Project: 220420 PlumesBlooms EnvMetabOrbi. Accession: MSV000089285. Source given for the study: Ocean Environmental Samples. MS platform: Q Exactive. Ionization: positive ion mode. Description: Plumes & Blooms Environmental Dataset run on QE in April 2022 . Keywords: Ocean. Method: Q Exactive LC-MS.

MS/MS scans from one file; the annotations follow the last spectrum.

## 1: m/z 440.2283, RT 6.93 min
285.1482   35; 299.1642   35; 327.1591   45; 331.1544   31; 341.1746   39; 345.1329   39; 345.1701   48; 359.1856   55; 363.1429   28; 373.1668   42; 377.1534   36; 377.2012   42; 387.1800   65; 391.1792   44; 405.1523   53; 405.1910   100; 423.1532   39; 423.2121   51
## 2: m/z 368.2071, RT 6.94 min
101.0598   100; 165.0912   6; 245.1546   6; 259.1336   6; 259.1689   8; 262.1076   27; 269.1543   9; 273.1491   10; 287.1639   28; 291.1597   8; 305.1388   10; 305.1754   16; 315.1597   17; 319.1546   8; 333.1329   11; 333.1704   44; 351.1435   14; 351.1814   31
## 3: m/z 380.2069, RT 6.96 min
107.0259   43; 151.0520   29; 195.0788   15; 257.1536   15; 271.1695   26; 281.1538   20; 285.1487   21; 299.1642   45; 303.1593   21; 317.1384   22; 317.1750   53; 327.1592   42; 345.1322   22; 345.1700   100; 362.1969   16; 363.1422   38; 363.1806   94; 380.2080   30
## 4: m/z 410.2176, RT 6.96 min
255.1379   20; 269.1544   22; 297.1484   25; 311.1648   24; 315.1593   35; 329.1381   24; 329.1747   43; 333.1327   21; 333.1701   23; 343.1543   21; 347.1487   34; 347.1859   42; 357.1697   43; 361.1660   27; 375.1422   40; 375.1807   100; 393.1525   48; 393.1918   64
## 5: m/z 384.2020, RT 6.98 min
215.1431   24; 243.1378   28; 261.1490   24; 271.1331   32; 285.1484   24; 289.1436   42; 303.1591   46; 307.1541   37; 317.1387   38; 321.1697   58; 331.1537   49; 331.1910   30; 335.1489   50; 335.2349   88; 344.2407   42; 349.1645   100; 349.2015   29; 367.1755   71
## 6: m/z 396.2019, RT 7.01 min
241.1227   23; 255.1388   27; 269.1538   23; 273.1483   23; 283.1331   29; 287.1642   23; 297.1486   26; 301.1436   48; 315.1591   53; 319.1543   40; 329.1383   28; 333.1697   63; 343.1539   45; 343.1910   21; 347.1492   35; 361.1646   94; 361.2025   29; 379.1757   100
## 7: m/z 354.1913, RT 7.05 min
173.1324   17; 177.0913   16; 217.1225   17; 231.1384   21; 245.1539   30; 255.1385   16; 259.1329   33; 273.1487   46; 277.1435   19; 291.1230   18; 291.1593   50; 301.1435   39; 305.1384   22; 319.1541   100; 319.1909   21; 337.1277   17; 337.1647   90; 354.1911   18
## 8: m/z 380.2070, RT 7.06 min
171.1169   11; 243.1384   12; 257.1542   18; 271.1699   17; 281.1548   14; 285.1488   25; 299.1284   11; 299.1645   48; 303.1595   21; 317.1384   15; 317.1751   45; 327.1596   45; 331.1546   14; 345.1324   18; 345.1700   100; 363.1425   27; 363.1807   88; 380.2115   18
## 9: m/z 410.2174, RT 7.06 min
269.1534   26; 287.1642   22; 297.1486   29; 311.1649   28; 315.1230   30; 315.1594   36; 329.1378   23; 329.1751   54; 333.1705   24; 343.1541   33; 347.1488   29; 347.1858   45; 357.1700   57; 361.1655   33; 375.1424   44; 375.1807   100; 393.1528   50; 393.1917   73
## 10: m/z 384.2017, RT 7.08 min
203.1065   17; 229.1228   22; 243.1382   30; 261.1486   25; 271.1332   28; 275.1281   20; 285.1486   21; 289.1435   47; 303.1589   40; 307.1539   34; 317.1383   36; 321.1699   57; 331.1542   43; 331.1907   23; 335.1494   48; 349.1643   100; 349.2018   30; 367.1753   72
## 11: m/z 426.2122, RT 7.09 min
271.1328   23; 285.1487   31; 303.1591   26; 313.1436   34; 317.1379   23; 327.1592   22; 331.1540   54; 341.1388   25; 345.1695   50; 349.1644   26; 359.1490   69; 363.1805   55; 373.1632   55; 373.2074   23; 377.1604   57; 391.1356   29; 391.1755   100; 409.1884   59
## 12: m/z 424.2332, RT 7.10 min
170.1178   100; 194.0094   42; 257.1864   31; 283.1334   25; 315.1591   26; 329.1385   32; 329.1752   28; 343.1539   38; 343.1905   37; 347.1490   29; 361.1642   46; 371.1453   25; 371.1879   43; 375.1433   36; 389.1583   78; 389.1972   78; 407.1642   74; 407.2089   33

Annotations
1 (440.2283): Ion C22H34NO8+, likely [M+NH4]+ of C22H30O8; structure open. Confidence 0.97.
Peak formulas, by exact mass: 405.1910 C22H29O7+; 387.1800 C22H27O6+; 359.1856 C21H27O5+; 345.1701 C20H25O5+; 345.1329 C19H21O6+; 341.1746 C21H25O4+; 331.1544 C19H23O5+; 327.1591 C20H23O4+; 299.1642 C19H23O3+
2 (368.2071): Ion C19H30NO6+, likely [M+NH4]+ of C19H26O6; structure open.
Peak formulas, by exact mass: 351.1814 C19H27O6+; 333.1704 C19H25O5+; 319.1546 C18H23O5+; 315.1597 C19H23O4+; 305.1754 C18H25O4+; 305.1388 C17H21O5+; 291.1597 C17H23O4+; 287.1639 C18H23O3+; 273.1491 C17H21O3+; 269.1543 C18H21O2+; 259.1689 C17H23O2+; 259.1336 C16H19O3+; 245.1546 C16H21O2+; 165.0912 C10H13O2+; 101.0598 C5H9O2+
3 (380.2069): The ion is C20H30NO6+. Confidence 1.00.
Peak formulas, by exact mass: 380.2080 precursor; 363.1806 C20H27O6+; 362.1969 C20H28NO5+; 345.1700 C20H25O5+; 327.1592 C20H23O4+; 317.1750 C19H25O4+; 317.1384 C18H21O5+; 303.1593 C18H23O4+; 299.1642 C19H23O3+; 285.1487 C18H21O3+; 281.1538 C19H21O2+; 271.1695 C18H23O2+; 257.1536 C17H21O2+
4 (410.2176): Ion C21H32NO7+, likely [M+NH4]+ of C21H28O7; structure open.
Peak formulas, by exact mass: 393.1918 C21H29O7+; 375.1807 C21H27O6+; 361.1660 C20H25O6+; 357.1697 C21H25O5+; 347.1859 C20H27O5+; 347.1487 C19H23O6+; 343.1543 C20H23O5+; 333.1701 C19H25O5+; 329.1747 C20H25O4+; 329.1381 C19H21O5+; 315.1593 C19H23O4+; 311.1648 C20H23O3+; 297.1484 C19H21O3+; 269.1544 C18H21O2+
5 (384.2020): Ion C19H30NO7+, likely [M+NH4]+ of C19H26O7; structure open. Confidence 0.95.
Peak formulas, by exact mass: 367.1755 C19H27O7+; 349.1645 C19H25O6+; 335.1489 C18H23O6+; 331.1537 C19H23O5+; 321.1697 C18H25O5+; 317.1387 C18H21O5+; 307.1541 C17H23O5+; 303.1591 C18H23O4+; 289.1436 C17H21O4+; 285.1484 C18H21O3+; 271.1331 C17H19O3+; 261.1490 C16H21O3+; 243.1378 C16H19O2+; 215.1431 C15H19O+
6 (396.2019): Ion C20H30NO7+, likely [M+NH4]+ of C20H26O7; structure open. Confidence 0.97.
Peak formulas, by exact mass: 379.1757 C20H27O7+; 361.1646 C20H25O6+; 347.1492 C19H23O6+; 343.1539 C20H23O5+; 333.1697 C19H25O5+; 329.1383 C19H21O5+; 319.1543 C18H23O5+; 315.1591 C19H23O4+; 301.1436 C18H21O4+; 297.1486 C19H21O3+; 287.1642 C18H23O3+; 283.1331 C18H19O3+; 273.1483 C17H21O3+; 269.1538 C18H21O2+; 255.1388 C17H19O2+
7 (354.1913): Ion C18H28NO6+, likely [M+NH4]+ of C18H24O6; structure open.
Peak formulas, by exact mass: 354.1911 precursor; 337.1647 C18H25O6+; 319.1541 C18H23O5+; 305.1384 C17H21O5+; 301.1435 C18H21O4+; 291.1593 C17H23O4+; 291.1230 C16H19O5+; 277.1435 C16H21O4+; 273.1487 C17H21O3+; 259.1329 C16H19O3+; 255.1385 C17H19O2+; 245.1539 C16H21O2+; 231.1384 C15H19O2+; 217.1225 C14H17O2+; 177.0913 C11H13O2+; 173.1324 C13H17+
8 (380.2070): Ion C20H30NO6+, likely [M+NH4]+ of C20H26O6; structure open.
Peak formulas, by exact mass: 380.2115 precursor; 363.1807 C20H27O6+; 345.1700 C20H25O5+; 331.1546 C19H23O5+; 327.1596 C20H23O4+; 317.1751 C19H25O4+; 317.1384 C18H21O5+; 303.1595 C18H23O4+; 299.1645 C19H23O3+; 299.1284 C18H19O4+; 285.1488 C18H21O3+; 281.1548 C19H21O2+; 271.1699 C18H23O2+; 257.1542 C17H21O2+; 243.1384 C16H19O2+; 171.1169 C13H15+
9 (410.2174): Ion C21H32NO7+, likely [M+NH4]+ of C21H28O7; structure open.
Peak formulas, by exact mass: 393.1917 C21H29O7+; 375.1807 C21H27O6+; 361.1655 C20H25O6+; 357.1700 C21H25O5+; 347.1858 C20H27O5+; 347.1488 C19H23O6+; 343.1541 C20H23O5+; 333.1705 C19H25O5+; 329.1751 C20H25O4+; 315.1594 C19H23O4+; 315.1230 C18H19O5+; 311.1649 C20H23O3+; 297.1486 C19H21O3+; 287.1642 C18H23O3+; 269.1534 C18H21O2+
10 (384.2017): Ion C19H30NO7+, likely [M+NH4]+ of C19H26O7; structure open. Confidence 0.98.
Peak formulas, by exact mass: 367.1753 C19H27O7+; 349.1643 C19H25O6+; 335.1494 C18H23O6+; 331.1542 C19H23O5+; 321.1699 C18H25O5+; 317.1383 C18H21O5+; 307.1539 C17H23O5+; 303.1589 C18H23O4+; 289.1435 C17H21O4+; 285.1486 C18H21O3+; 275.1281 C16H19O4+; 271.1332 C17H19O3+; 261.1486 C16H21O3+; 243.1382 C16H19O2+; 203.1065 C13H15O2+
11 (426.2122): Ion C21H32NO8+, likely [M+NH4]+ of C21H28O8; structure open. Confidence 0.96.
Peak formulas, by exact mass: 391.1755 C21H27O7+; 377.1604 C20H25O7+; 363.1805 C20H27O6+; 359.1490 C20H23O6+; 349.1644 C19H25O6+; 345.1695 C20H25O5+; 341.1388 C20H21O5+; 331.1540 C19H23O5+; 327.1592 C20H23O4+; 317.1379 C18H21O5+; 313.1436 C19H21O4+; 303.1591 C18H23O4+; 285.1487 C18H21O3+
12 (424.2332): The ion is C22H34NO7+.
Peak formulas, by exact mass: 389.1972 C22H29O6+; 361.1642 C20H25O6+; 347.1490 C19H23O6+; 343.1905 C21H27O4+; 343.1539 C20H23O5+; 329.1752 C20H25O4+; 329.1385 C19H21O5+; 315.1591 C19H23O4+; 170.1178 C9H16NO2+
